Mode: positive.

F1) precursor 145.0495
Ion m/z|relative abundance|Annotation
145.0496|227|C6H9O4+ precursor
134.9723|38|
133.9647|43|
132.9567|44|
127.0390|243|C6H7O3+ (loss of H2O)
121.9661|36|
118.9674|40|
117.9696|67|
116.9665|127|
101.0233|24|
100.0757|22|
99.0441|999|C5H7O2+ (loss of CH2O2)
93.9460|21|
90.9477|26|
85.0285|113|C4H5O2+ (loss of C2H4O2)
83.0129|59|C4H3O2+ (loss of C2H6O2)
81.0337|103|C5H5O+ (loss of CH2O2 + H2O)
75.9357|28|
71.0495|282|C4H7O+ (loss of C2H2O3)
Composition C6H9O4+; not identified further. (p = 1.00). RT = 304 s

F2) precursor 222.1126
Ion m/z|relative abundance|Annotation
222.1127|999|C12H16NO3+ precursor
178.1228|510|C11H16NO+ (loss of CO2)
163.0392|166|C9H7O3+ (loss of C3H9N)
135.0441|328|C8H7O2+ (loss of C4H9NO)
119.0492|657|C8H7O+
118.0413|98|C8H6O+•
107.0492|62|C7H7O+
91.0543|363|C7H7+
Composition C12H16NO3+; not identified further. (p = 1.00). RT = 298 s

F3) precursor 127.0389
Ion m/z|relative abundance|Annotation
127.0390|813|C6H7O3+ precursor
116.9653|50|
109.0285|999|C6H5O2+ (loss of H2O)
99.0441|100|C5H7O2+ (loss of CO)
99.0033|59|
97.0077|25|
83.0493|25|
81.0700|21|
81.0337|515|C5H5O+ (loss of CH2O2)
71.0495|73|C4H7O+ (loss of C2O2)
Composition C6H7O3+; not identified further. (p = 1.00). RT = 304 s

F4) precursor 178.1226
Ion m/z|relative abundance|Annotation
178.1227|999|C11H16NO+ precursor
150.0550|99|
132.9588|65|
122.0604|20|
119.0492|653|C8H7O+ (loss of C3H9N)
114.9481|19|
95.0492|18|
91.0543|342|C7H7+ (loss of C4H9NO)
Composition C11H16NO+; not identified further. (p = 1.00). RT = 287 s.
Chance of each structure for C11H16NO [M]+: 12% [(E)-2-(4-hydroxyphenyl)ethenyl]-trimethylazanium, C[N+](C)(C)C=Cc1ccc(O)cc1 | 10% trimethyl(phenacyl)azanium, C[N+](C)(C)CC(=O)c1ccccc1 | 6% trimethyl-(4-methylbenzoyl)azanium, Cc1ccc(C(=O)[N+](C)(C)C)cc1 | 5% (2-formylphenyl)methyl-trimethylazanium, C[N+](C)(C)Cc1ccccc1C=O | 67% other

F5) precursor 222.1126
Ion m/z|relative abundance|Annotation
222.1127|999|C12H16NO3+ precursor
178.1227|450|C11H16NO+ (loss of CO2)
163.0391|136|C9H7O3+ (loss of C3H9N)
135.0441|295|C8H7O2+ (loss of C4H9NO)
119.0492|608|C8H7O+
118.0413|90|C8H6O+•
107.0492|50|C7H7O+
91.0543|347|C7H7+
Composition C12H16NO3+; not identified further. (p = 1.00). RT = 288 s

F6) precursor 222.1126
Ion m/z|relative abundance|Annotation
222.1127|999|C12H16NO3+ precursor
178.1227|470|C11H16NO+ (loss of CO2)
163.0391|152|C9H7O3+ (loss of C3H9N)
135.0442|305|C8H7O2+ (loss of C4H9NO)
119.0492|628|C8H7O+
118.0413|87|C8H6O+•
107.0493|49|C7H7O+
91.0543|354|C7H7+
Composition C12H16NO3+; not identified further. (p = 1.00). RT = 279 s

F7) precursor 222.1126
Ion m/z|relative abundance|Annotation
222.1126|999|C12H16NO3+ precursor
178.1227|509|C11H16NO+ (loss of CO2)
163.0391|156|C9H7O3+ (loss of C3H9N)
135.0441|367|C8H7O2+ (loss of C4H9NO)
119.0492|659|C8H7O+
118.0413|103|C8H6O+•
107.0492|60|C7H7O+
91.0542|386|C7H7+
Composition C12H16NO3+; not identified further. (p = 1.00). RT = 307 s

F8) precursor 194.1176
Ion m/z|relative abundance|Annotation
194.1176|999|C11H16NO2+ precursor
186.9359|17|
184.9564|134|
166.9458|55|
148.0759|23|
135.0441|827|C8H7O2+ (loss of C3H9N)
107.0492|96|C7H7O+ (loss of C4H9NO)
Composition C11H16NO2+; not identified further. (p = 0.99). RT = 277 s

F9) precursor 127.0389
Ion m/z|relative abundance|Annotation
127.0390|811|C6H7O3+ precursor
116.9654|48|
109.0285|999|C6H5O2+ (loss of H2O)
99.0441|94|C5H7O2+ (loss of CO)
99.0032|46|
83.0493|23|
81.0337|484|C5H5O+ (loss of CH2O2)
71.0494|72|C4H7O+ (loss of C2O2)
Composition C6H7O3+; not identified further. (p = 1.00). RT = 275 s

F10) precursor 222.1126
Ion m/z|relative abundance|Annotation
222.1127|999|C12H16NO3+ precursor
178.1228|472|C11H16NO+ (loss of CO2)
163.0391|152|C9H7O3+ (loss of C3H9N)
135.0441|332|C8H7O2+ (loss of C4H9NO)
119.0492|625|C8H7O+
118.0413|97|C8H6O+•
107.0491|69|C7H7O+
91.0543|372|C7H7+
Composition C12H16NO3+; not identified further. (p = 1.00). RT = 269 s

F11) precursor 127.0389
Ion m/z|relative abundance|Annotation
127.0390|859|C6H7O3+ precursor
116.9655|55|
109.0285|999|C6H5O2+ (loss of H2O)
99.0441|101|C5H7O2+ (loss of CO)
99.0032|46|
97.0077|20|
83.0493|27|
81.0699|22|
81.0337|490|C5H5O+ (loss of CH2O2)
71.0494|67|C4H7O+ (loss of C2O2)
Composition C6H7O3+; not identified further. (p = 1.00). RT = 294 s

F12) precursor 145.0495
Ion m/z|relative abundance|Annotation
145.0496|209|C6H9O4+ precursor
133.9647|25|
132.9567|32|
127.0390|260|C6H7O3+ (loss of H2O)
121.9661|47|
118.9674|37|
117.9696|37|
116.9664|137|
101.0235|24|
99.0441|999|C5H7O2+ (loss of CH2O2)
97.0286|25|
90.9476|21|
85.0285|110|C4H5O2+ (loss of C2H4O2)
83.0129|57|C4H3O2+ (loss of C2H6O2)
81.0337|113|C5H5O+ (loss of CH2O2 + H2O)
71.0494|251|C4H7O+ (loss of C2H2O3)
Composition C6H9O4+; not identified further. (p = 1.00). RT = 285 s

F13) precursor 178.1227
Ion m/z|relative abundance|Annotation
178.1227|999|C11H16NO+ precursor
150.0551|91|
132.9588|48|
122.0600|17|
119.0492|670|C8H7O+ (loss of C3H9N)
114.9480|14|
91.0542|354|C7H7+ (loss of C4H9NO)
Composition C11H16NO+; not identified further. (p = 1.00). RT = 278 s.
Chance of each structure for C11H16NO [M]+: 12% [(E)-2-(4-hydroxyphenyl)ethenyl]-trimethylazanium, C[N+](C)(C)C=Cc1ccc(O)cc1 | 10% trimethyl(phenacyl)azanium, C[N+](C)(C)CC(=O)c1ccccc1 | 6% trimethyl-(4-methylbenzoyl)azanium, Cc1ccc(C(=O)[N+](C)(C)C)cc1 | 5% (2-formylphenyl)methyl-trimethylazanium, C[N+](C)(C)Cc1ccccc1C=O | 67% other

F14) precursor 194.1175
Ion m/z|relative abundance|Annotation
194.1176|999|C11H16NO2+ precursor
186.9354|27|
184.9564|179|
166.9458|59|
152.0710|19|
148.0753|23|
135.0441|850|C8H7O2+ (loss of C3H9N)
107.0491|113|C7H7O+ (loss of C4H9NO)
Composition C11H16NO2+; not identified further. (p = 0.99). RT = 286 s

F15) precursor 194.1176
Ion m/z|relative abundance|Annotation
194.1176|999|C11H16NO2+ precursor
186.9359|19|
184.9564|166|
166.9459|62|
152.0707|20|
148.0756|24|
135.0441|834|C8H7O2+ (loss of C3H9N)
107.0491|97|C7H7O+ (loss of C4H9NO)
Composition C11H16NO2+; not identified further. (p = 0.99). RT = 295 s

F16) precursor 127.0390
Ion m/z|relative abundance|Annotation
127.0390|850|C6H7O3+ precursor
116.9661|52|
109.0285|999|C6H5O2+ (loss of H2O)
99.0441|101|C5H7O2+ (loss of CO)
99.0032|48|
83.0492|21|
81.0700|21|
81.0337|463|C5H5O+ (loss of CH2O2)
71.0494|72|C4H7O+ (loss of C2O2)
Composition C6H7O3+; not identified further. (p = 1.00). RT = 285 s

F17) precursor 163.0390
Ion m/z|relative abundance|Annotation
163.0391|999|C9H7O3+ precursor
151.9755|90|
150.9675|219|
149.9594|46|
145.0285|477|C9H5O2+ (loss of H2O)
135.0441|898|C8H7O2+ (loss of CO)
134.9724|187|
133.9647|253|
132.9569|209|
123.9454|57|
118.9775|72|
117.9696|141|
117.0545|58|
117.0335|374|C8H5O+ (loss of CH2O2)
116.9619|110|
115.9542|71|
111.9566|63|
108.9586|41|
107.0492|125|C7H7O+ (loss of C2O2)
100.9669|66|
99.0440|61|
93.9461|80|
90.9476|81|
89.0386|337|C7H5+ (loss of C2H2O3)
84.9598|40|
79.0545|69|C6H7+ (loss of C3O3)
77.9513|33|
75.9356|92|
Composition C9H7O3+; not identified further. (p = 1.00). RT = 308 s.
Chance of each structure: 12% Caffeic acid, O=C(O)C=Cc1ccc(O)c(O)c1 as [M+H-H2O]+ | 11% 2-hydroxycyclohepta[b]furan-8-one, O=c1ccccc2cc(O)oc12 as [M+H]+ | 7% 5,6-dihydroxyinden-1-one, O=C1C=Cc2cc(O)c(O)cc21 as [M+H]+ | 70% other

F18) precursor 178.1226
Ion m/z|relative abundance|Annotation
178.1227|999|C11H16NO+ precursor
150.0551|104|
132.9588|64|
122.0599|20|
119.0492|710|C8H7O+ (loss of C3H9N)
114.9483|19|
102.9481|15|
95.0491|18|
91.0542|337|C7H7+ (loss of C4H9NO)
Composition C11H16NO+; not identified further. (p = 1.00). RT = 297 s.
Chance of each structure for C11H16NO [M]+: 12% [(E)-2-(4-hydroxyphenyl)ethenyl]-trimethylazanium, C[N+](C)(C)C=Cc1ccc(O)cc1 | 10% trimethyl(phenacyl)azanium, C[N+](C)(C)CC(=O)c1ccccc1 | 6% trimethyl-(4-methylbenzoyl)azanium, Cc1ccc(C(=O)[N+](C)(C)C)cc1 | 5% (2-formylphenyl)methyl-trimethylazanium, C[N+](C)(C)Cc1ccccc1C=O | 67% other

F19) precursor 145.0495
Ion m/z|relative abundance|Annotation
145.0496|206|C6H9O4+ precursor
134.9722|28|
133.9648|32|
132.9568|34|
127.0390|234|C6H7O3+ (loss of H2O)
121.9661|31|
118.9675|40|
117.9696|48|
116.9665|130|
101.0234|26|
100.0757|21|
99.0441|999|C5H7O2+ (loss of CH2O2)
97.0285|24|
90.9477|22|
85.0285|107|C4H5O2+ (loss of C2H4O2)
83.0129|58|C4H3O2+ (loss of C2H6O2)
81.0337|109|C5H5O+ (loss of CH2O2 + H2O)
71.0494|245|C4H7O+ (loss of C2H2O3)
Composition C6H9O4+; not identified further. (p = 1.00). RT = 295 s

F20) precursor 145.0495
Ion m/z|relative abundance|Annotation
145.0496|218|C6H9O4+ precursor
134.9722|23|
133.9645|25|
132.9568|22|
127.0390|250|C6H7O3+ (loss of H2O)
121.9662|39|
118.9673|40|
117.9693|27|
116.9663|136|
99.0441|999|C5H7O2+ (loss of CH2O2)
97.0286|21|
90.9477|21|
85.0285|110|C4H5O2+ (loss of C2H4O2)
84.9598|21|
83.0129|57|C4H3O2+ (loss of C2H6O2)
81.0337|112|C5H5O+ (loss of CH2O2 + H2O)
71.0495|281|C4H7O+ (loss of C2H2O3)
Composition C6H9O4+; not identified further. (p = 1.00). RT = 276 s

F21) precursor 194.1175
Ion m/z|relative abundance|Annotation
194.1176|999|C11H16NO2+ precursor
186.9356|18|
184.9563|149|
166.9460|57|
152.0705|22|
148.0759|25|
135.0441|833|C8H7O2+ (loss of C3H9N)
107.0492|100|C7H7O+ (loss of C4H9NO)
Composition C11H16NO2+; not identified further. (p = 0.99). RT = 305 s

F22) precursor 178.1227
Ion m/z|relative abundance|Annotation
178.1227|999|C11H16NO+ precursor
150.0550|95|
132.9588|54|
122.0601|18|
119.0492|690|C8H7O+ (loss of C3H9N)
114.9481|18|
95.0490|15|
91.0542|357|C7H7+ (loss of C4H9NO)
Composition C11H16NO+; not identified further. (p = 1.00). RT = 306 s.
Chance of each structure for C11H16NO [M]+: 12% [(E)-2-(4-hydroxyphenyl)ethenyl]-trimethylazanium, C[N+](C)(C)C=Cc1ccc(O)cc1 | 10% trimethyl(phenacyl)azanium, C[N+](C)(C)CC(=O)c1ccccc1 | 6% trimethyl-(4-methylbenzoyl)azanium, Cc1ccc(C(=O)[N+](C)(C)C)cc1 | 5% (2-formylphenyl)methyl-trimethylazanium, C[N+](C)(C)Cc1ccccc1C=O | 67% other

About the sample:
Mass spectrometer: Q Exactive
Run type: blank
Method: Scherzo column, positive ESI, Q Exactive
Dataset: Tomato Endophyte Positive Mode
